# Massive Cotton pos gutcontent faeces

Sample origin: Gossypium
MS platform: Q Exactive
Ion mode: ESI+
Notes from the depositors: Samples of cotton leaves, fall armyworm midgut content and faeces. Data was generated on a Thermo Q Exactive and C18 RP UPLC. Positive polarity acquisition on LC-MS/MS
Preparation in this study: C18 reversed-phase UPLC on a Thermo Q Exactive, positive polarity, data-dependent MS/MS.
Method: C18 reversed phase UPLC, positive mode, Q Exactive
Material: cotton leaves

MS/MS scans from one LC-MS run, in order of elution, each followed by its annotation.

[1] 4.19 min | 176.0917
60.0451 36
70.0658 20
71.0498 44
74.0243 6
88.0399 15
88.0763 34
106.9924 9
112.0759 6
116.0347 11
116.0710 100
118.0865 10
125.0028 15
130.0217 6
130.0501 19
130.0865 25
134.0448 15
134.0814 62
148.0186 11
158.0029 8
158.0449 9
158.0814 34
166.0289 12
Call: C7H14NO4+; most likely C7H13NO4 as [M+H]+. No structure assigned. Class: Carboxylic acids and derivatives. (p = 0.96).
Chance of each structure for C7H13NO4 [M+H]+: 2-acetamido-5-hydroxypentanoic acid, CC(=O)NC(CCCO)C(=O)O (in silico), p=13%; none of these, p=87%
Peak assignments: 158.0814 = C7H12NO3+; 134.0814 = C5H12NO3+; 134.0448 = C4H8NO4+; 130.0865 = C6H12NO2+; 130.0501 = C5H8NO3+; 118.0865 = C5H12NO2+; 116.0710 = C5H10NO2+; 116.0347 = C4H6NO3+; 112.0759 = C6H10NO+; 88.0763 = C4H10NO+; 88.0399 = C3H6NO2+; 74.0243 = C2H4NO2+; 71.0498 = C4H7O+; 70.0658 = C4H8N+; 60.0451 = C2H6NO+

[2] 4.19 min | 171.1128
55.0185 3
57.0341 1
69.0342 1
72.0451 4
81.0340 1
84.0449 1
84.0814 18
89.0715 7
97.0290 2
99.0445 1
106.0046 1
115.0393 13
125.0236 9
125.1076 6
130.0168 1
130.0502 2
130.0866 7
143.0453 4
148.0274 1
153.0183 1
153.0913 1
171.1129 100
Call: Ion formula C8H15N2O2+; adduct and structure open. (p = 0.99).
Peak assignments: 171.1129 = C8H15N2O2+ (precursor); 130.0866 = C6H12NO2+; 125.1076 = C7H13N2+; 99.0445 = C5H7O2+; 97.0290 = C5H5O2+; 89.0715 = C3H9N2O+; 84.0814 = C5H10N+; 84.0449 = C4H6NO+; 81.0340 = C5H5O+; 72.0451 = C3H6NO+; 69.0342 = C4H5O+; 57.0341 = C3H5O+; 55.0185 = C3H3O+

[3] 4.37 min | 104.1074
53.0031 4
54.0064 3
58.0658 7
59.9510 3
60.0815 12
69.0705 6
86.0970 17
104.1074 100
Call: Ion formula C5H14NO+; adduct and structure open. (p = 1.00).
Peak assignments: 104.1074 = C5H14NO+ (precursor); 86.0970 = C5H12N+; 69.0705 = C5H9+; 60.0815 = C3H10N+; 58.0658 = C3H8N+

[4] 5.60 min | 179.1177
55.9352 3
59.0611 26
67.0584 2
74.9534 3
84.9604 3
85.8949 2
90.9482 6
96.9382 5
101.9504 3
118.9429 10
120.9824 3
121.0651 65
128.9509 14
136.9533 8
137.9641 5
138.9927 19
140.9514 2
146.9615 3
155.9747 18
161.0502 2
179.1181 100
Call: Ion formula C10H15N2O+; adduct and structure open. Class: Phenol ethers. (p = 0.92).
Peak assignments: 179.1181 = C10H15N2O+ (precursor); 121.0651 = C8H9O+; 59.0611 = C2H7N2+

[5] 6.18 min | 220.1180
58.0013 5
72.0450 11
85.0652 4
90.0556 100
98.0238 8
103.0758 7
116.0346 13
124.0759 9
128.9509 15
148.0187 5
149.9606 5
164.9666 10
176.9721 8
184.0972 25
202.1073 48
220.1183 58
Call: Neutral formula C9H17NO5 ([M+H]+); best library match pantothenic acid, SMILES CC(C)(CO)C(O)C(=O)NCCC(=O)O. (Organic oxygen compounds > Organooxygen compounds).
Peak assignments: 220.1183 = C9H18NO5+ (precursor); 202.1073 = C9H16NO4+; 184.0972 = C9H14NO3+; 124.0759 = C7H10NO+; 116.0346 = C4H6NO3+ from *C(=O)NCCC(=O)O; 103.0758 = C5H11O2+ from *C(O)C(C)(C)CO; 98.0238 = C4H4NO2+; 90.0556 = C3H8NO2+; 72.0450 = C3H6NO+

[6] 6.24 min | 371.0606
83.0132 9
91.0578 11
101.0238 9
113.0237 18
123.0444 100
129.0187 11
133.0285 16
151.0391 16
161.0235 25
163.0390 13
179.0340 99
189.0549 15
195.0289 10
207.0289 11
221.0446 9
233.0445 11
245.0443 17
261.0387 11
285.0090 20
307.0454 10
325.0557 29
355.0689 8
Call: C15H15O11+; most likely C15H14O11 as [M+H]+. No structure assigned. (p = 0.97).
Peak assignments: 325.0557 = C14H13O9+; 307.0454 = C14H11O8+; 233.0445 = C12H9O5+; 221.0446 = C11H9O5+; 207.0289 = C10H7O5+; 195.0289 = C9H7O5+; 189.0549 = C11H9O3+; 179.0340 = C9H7O4+; 163.0390 = C9H7O3+; 161.0235 = C9H5O3+; 151.0391 = C8H7O3+; 133.0285 = C8H5O2+; 129.0187 = C5H5O4+; 123.0444 = C7H7O2+; 113.0237 = C5H5O3+; 101.0238 = C4H5O3+; 83.0132 = C4H3O2+

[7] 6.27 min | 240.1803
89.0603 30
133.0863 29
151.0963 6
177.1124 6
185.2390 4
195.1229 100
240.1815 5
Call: C10H26NO5+; most likely C10H22O5 as [M+NH4]+. No structure assigned. Class: Organooxygen compounds. (p = 0.96).
Chance of each structure for C10H22O5 [M+NH4]+: 3,6,9,12-Tetraoxatetradecan-1-ol, CCOCCOCCOCCOCCO, p=56%; none of these, p=44%
Peak assignments: 240.1815 = C10H26NO5+ (precursor); 195.1229 = C8H19O5+; 177.1124 = C8H17O4+; 151.0963 = C6H15O4+; 89.0603 = C4H9O2+

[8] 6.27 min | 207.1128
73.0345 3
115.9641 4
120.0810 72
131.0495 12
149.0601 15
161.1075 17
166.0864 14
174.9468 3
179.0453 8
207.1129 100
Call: C11H15N2O2+; most likely C11H14N2O2 as [M+H]+. No structure assigned. Class: Carboxylic acids and derivatives. (p = 0.98).
Chance of each structure for C11H14N2O2 [M+H]+: CC(=N)NC(Cc1ccccc1)C(=O)O (in silico), p=20%; none of these, p=80%
Peak assignments: 207.1129 = C11H15N2O2+ (precursor); 166.0864 = C9H12NO2+; 161.1075 = C10H13N2+; 149.0601 = C9H9O2+; 131.0495 = C9H7O+; 120.0810 = C8H10N+

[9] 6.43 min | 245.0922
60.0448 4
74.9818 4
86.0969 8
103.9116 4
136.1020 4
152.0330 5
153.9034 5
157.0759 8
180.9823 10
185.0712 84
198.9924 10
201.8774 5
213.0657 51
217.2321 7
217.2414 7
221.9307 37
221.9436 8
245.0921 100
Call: C13H13N2O3+; most likely C13H12N2O3 as [M+H]+. No structure assigned. (p = 0.93).
Peak assignments: 245.0921 = C13H13N2O3+ (precursor); 213.0657 = C12H9N2O2+; 185.0712 = C11H9N2O+; 157.0759 = C10H9N2+; 60.0448 = C2H6NO+

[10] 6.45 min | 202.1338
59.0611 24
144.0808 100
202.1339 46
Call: Ion formula C12H16N3+; adduct and structure open. Class: Indoles and derivatives. (p = 1.00).
Peak assignments: 202.1339 = C12H16N3+ (precursor); 144.0808 = C10H10N+; 59.0611 = C2H7N2+

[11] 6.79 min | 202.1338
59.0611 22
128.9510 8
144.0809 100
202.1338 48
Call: Ion formula C12H16N3+; adduct and structure open. Class: Indoles and derivatives. (p = 1.00).
Peak assignments: 202.1338 = C12H16N3+ (precursor); 144.0809 = C10H10N+; 59.0611 = C2H7N2+

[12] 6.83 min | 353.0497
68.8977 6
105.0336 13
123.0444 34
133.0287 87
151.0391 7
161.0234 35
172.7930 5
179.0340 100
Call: C15H13O10+; most likely C15H12O10 as [M+H]+. No structure assigned. Class: Coumarins and derivatives. (p = 0.86).
Peak assignments: 179.0340 = C9H7O4+; 161.0234 = C9H5O3+; 151.0391 = C8H7O3+; 133.0287 = C8H5O2+; 123.0444 = C7H7O2+; 105.0336 = C7H5O+

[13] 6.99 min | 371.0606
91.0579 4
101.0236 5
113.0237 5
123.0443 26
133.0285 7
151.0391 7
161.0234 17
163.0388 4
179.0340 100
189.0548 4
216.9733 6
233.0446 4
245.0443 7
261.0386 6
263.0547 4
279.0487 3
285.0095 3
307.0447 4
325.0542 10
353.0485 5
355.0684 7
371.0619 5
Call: C15H15O11+; most likely C15H14O11 as [M+H]+. No structure assigned. (p = 0.95).
Peak assignments: 371.0619 = C15H15O11+ (precursor); 189.0548 = C11H9O3+; 179.0340 = C9H7O4+; 161.0234 = C9H5O3+; 151.0391 = C8H7O3+; 133.0285 = C8H5O2+; 123.0443 = C7H7O2+; 113.0237 = C5H5O3+; 101.0236 = C4H5O3+

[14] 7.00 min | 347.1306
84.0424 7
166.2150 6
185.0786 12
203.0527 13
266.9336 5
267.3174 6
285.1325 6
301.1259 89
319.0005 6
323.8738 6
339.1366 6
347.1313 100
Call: C13H24NaO9+; most likely C13H24O9 as [M+Na]+. No structure assigned. (p = 0.95).
Chance of each structure for C13H24O9 [M+Na]+: O=C(O)C(O)CCCCCOC1OC(CO)C(O)C(O)C1O (in silico), p=11%; none of these, p=89%
Peak assignments: 347.1313 = C13H24NaO9+ (precursor); 301.1259 = C12H22NaO7+; 285.1325 = C12H22NaO6+; 203.0527 = C6H12NaO6+; 185.0786 = C7H14NaO4+

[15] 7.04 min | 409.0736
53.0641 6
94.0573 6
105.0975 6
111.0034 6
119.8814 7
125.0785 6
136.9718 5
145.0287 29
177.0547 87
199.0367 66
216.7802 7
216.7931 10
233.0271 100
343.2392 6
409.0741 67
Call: [M+Na]+ of C16H18O11: O-Feruloylgalactaric acid, COc1cc(C=CC(=O)OC(C(=O)O)C(O)C(O)C(O)C(=O)O)ccc1O, or an isomer much like it. Class: Organooxygen compounds. (p = 0.95).
Chance of each structure for C16H18O11 [M+Na]+: O-Feruloylgalactaric acid, COc1cc(C=CC(=O)OC(C(=O)O)C(O)C(O)C(O)C(=O)O)ccc1O, p=41%; none of these, p=59%
Peak assignments: 409.0741 = C16H18NaO11+ (precursor); 233.0271 = C6H10NaO8+; 199.0367 = C10H8NaO3+; 177.0547 = C10H9O3+; 145.0287 = C9H5O2+; 136.9718 = C2HO7+

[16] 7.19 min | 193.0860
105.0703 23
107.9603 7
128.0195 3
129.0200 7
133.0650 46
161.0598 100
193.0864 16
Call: Ion formula C11H13O3+; adduct and structure open. Class: Phenols. (p = 1.00).
Peak assignments: 193.0864 = C11H13O3+ (precursor); 161.0598 = C10H9O2+; 133.0650 = C9H9O+; 105.0703 = C8H9+

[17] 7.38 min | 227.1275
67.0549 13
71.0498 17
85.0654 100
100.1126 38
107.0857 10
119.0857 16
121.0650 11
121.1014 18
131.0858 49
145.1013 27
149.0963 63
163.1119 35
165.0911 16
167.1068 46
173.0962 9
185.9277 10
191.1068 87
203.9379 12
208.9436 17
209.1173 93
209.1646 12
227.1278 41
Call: Ion formula C12H19O4+; adduct and structure open. Class: Fatty Acyls. (p = 1.00).
Peak assignments: 227.1278 = C12H19O4+ (precursor); 209.1173 = C12H17O3+; 191.1068 = C12H15O2+; 173.0962 = C12H13O+; 167.1068 = C10H15O2+; 165.0911 = C10H13O2+; 163.1119 = C11H15O+; 149.0963 = C10H13O+; 145.1013 = C11H13+; 131.0858 = C10H11+; 121.1014 = C9H13+; 121.0650 = C8H9O+; 119.0857 = C9H11+; 107.0857 = C8H11+; 85.0654 = C5H9O+; 71.0498 = C4H7O+; 67.0549 = C5H7+

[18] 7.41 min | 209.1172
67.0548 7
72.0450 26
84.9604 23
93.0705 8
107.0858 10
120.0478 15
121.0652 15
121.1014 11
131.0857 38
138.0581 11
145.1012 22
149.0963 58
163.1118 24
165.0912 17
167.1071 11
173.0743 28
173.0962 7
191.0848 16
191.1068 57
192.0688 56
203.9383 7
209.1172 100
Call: Ion formula C12H17O3+; adduct and structure open. (p = 0.99).
Peak assignments: 209.1172 = C12H17O3+ (precursor); 191.1068 = C12H15O2+; 173.0962 = C12H13O+; 167.1071 = C10H15O2+; 165.0912 = C10H13O2+; 163.1118 = C11H15O+; 149.0963 = C10H13O+; 145.1012 = C11H13+; 131.0857 = C10H11+; 121.1014 = C9H13+; 121.0652 = C8H9O+; 107.0858 = C8H11+; 93.0705 = C7H9+; 67.0548 = C5H7+

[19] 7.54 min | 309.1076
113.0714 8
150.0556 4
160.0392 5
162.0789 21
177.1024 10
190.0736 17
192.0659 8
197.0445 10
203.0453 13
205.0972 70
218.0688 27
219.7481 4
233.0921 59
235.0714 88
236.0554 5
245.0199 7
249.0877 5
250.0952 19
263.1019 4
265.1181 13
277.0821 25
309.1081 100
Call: Tentative composition C14H17N2O6+. (p = 0.66).
Peak assignments: 309.1081 = C14H17N2O6+ (precursor); 277.0821 = C13H13N2O5+; 250.0952 = C12H14N2O4+•; 249.0877 = C12H13N2O4+; 236.0554 = C11H10NO5+; 235.0714 = C11H11N2O4+; 233.0921 = C12H13N2O3+; 218.0688 = C11H10N2O3+•; 205.0972 = C11H13N2O2+; 203.0453 = C10H7N2O3+; 197.0445 = C9H9O5+; 192.0659 = C10H10NO3+; 190.0736 = C10H10N2O2+•; 177.1024 = C10H13N2O+; 162.0789 = C9H10N2O+•; 160.0392 = C9H6NO2+; 150.0556 = C8H8NO2+; 113.0714 = C5H9N2O+

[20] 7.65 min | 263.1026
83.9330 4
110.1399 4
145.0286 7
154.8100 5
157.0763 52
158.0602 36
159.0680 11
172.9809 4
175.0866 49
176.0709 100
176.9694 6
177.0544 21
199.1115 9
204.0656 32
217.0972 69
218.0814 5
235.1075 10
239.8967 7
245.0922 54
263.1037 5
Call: C13H15N2O4+; most likely C13H14N2O4 as [M+H]+. No structure assigned. (p = 0.96).
Chance of each structure for C13H14N2O4 [M+H]+: 2-acetamido-3-(5-hydroxy-1H-indol-3-yl)propanoic acid, CC(=O)NC(Cc1c[nH]c2ccc(O)cc12)C(=O)O, p=25%; 2-acetamido-3-(4-hydroxy-1H-indol-3-yl)propanoic acid, CC(=O)NC(Cc1c[nH]c2cccc(O)c12)C(=O)O, p=10%; CC(=O)NC(Cc1c[nH]c2cc(O)ccc12)C(=O)O, p=6%; O=CN(CCc1c[nH]c2ccc(O)cc12)C(=O)CO (in silico), p=5%; none of these, p=54%
Peak assignments: 263.1037 = C13H15N2O4+ (precursor); 245.0922 = C13H13N2O3+; 218.0814 = C12H12NO3+; 217.0972 = C12H13N2O2+; 204.0656 = C11H10NO3+; 177.0544 = C10H9O3+; 176.0709 = C10H10NO2+; 175.0866 = C10H11N2O+; 159.0680 = C10H9NO+•; 158.0602 = C10H8NO+; 157.0763 = C10H9N2+; 145.0286 = C9H5O2+

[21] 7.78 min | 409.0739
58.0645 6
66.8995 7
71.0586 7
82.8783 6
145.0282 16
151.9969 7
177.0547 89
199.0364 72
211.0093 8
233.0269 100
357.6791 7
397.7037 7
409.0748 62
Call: [M+Na]+ of C16H18O11: O-Feruloylgalactaric acid, COc1cc(C=CC(=O)OC(C(=O)O)C(O)C(O)C(O)C(=O)O)ccc1O, or an isomer much like it. Class: Organooxygen compounds. (p = 0.95).
Chance of each structure for C16H18O11 [M+Na]+: O-Feruloylgalactaric acid, COc1cc(C=CC(=O)OC(C(=O)O)C(O)C(O)C(O)C(=O)O)ccc1O, p=47%; none of these, p=53%
Peak assignments: 409.0748 = C16H18NaO11+ (precursor); 233.0269 = C6H10NaO8+; 211.0093 = C5H7O9+; 199.0364 = C10H8NaO3+; 177.0547 = C10H9O3+; 145.0282 = C9H5O2+

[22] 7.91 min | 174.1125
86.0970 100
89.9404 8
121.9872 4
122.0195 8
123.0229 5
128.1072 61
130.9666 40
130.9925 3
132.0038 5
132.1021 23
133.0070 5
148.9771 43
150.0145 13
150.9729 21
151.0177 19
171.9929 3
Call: C8H16NO3+; most likely C8H15NO3 as [M+H]+. No structure assigned. Class: Carboxylic acids and derivatives. (p = 0.99).
Chance of each structure for C8H15NO3 [M+H]+: N-acetyl-l-leucine, CC(=O)NC(CC(C)C)C(=O)O, p=36%; N-Acetyl-allo-isoleucine, CCC(C)C(NC(C)=O)C(=O)O, p=12%; N-acetyl-d-norleucine, CCCCC(NC(C)=O)C(=O)O, p=6%; none of these, p=46%
Peak assignments: 132.1021 = C6H14NO2+; 128.1072 = C7H14NO+; 86.0970 = C5H12N+

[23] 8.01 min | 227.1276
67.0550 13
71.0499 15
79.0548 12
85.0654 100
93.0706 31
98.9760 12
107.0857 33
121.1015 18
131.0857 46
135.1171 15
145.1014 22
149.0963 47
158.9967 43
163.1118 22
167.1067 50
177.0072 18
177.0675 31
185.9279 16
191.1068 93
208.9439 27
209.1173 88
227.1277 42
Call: C12H19O4+; most likely C12H18O4 as [M+H]+. No structure assigned. (p = 0.81).
Peak assignments: 227.1277 = C12H19O4+ (precursor); 209.1173 = C12H17O3+; 191.1068 = C12H15O2+; 167.1067 = C10H15O2+; 163.1118 = C11H15O+; 149.0963 = C10H13O+; 145.1014 = C11H13+; 135.1171 = C10H15+; 131.0857 = C10H11+; 121.1015 = C9H13+; 107.0857 = C8H11+; 93.0706 = C7H9+; 85.0654 = C5H9O+; 79.0548 = C6H7+; 71.0499 = C4H7O+; 67.0550 = C5H7+

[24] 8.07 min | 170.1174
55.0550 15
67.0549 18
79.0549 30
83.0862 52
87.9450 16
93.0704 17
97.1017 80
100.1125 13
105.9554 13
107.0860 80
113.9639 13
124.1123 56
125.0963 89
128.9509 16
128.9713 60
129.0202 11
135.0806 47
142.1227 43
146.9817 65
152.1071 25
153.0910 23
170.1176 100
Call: Ion formula C9H16NO2+; adduct and structure open. (p = 1.00).
Peak assignments: 170.1176 = C9H16NO2+ (precursor); 153.0910 = C9H13O2+; 152.1071 = C9H14NO+; 142.1227 = C8H16NO+; 135.0806 = C9H11O+; 125.0963 = C8H13O+; 124.1123 = C8H14N+; 107.0860 = C8H11+; 100.1125 = C6H14N+; 97.1017 = C7H13+; 93.0704 = C7H9+; 83.0862 = C6H11+; 79.0549 = C6H7+; 67.0549 = C5H7+; 55.0550 = C4H7+

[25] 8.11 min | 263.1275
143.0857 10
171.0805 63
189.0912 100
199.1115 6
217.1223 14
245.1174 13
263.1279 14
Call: Ion formula C15H19O4+; adduct and structure open. (p = 1.00).
Peak assignments: 263.1279 = C15H19O4+ (precursor); 245.1174 = C15H17O3+; 217.1223 = C14H17O2+; 189.0912 = C12H13O2+; 171.0805 = C12H11O+; 143.0857 = C11H11+
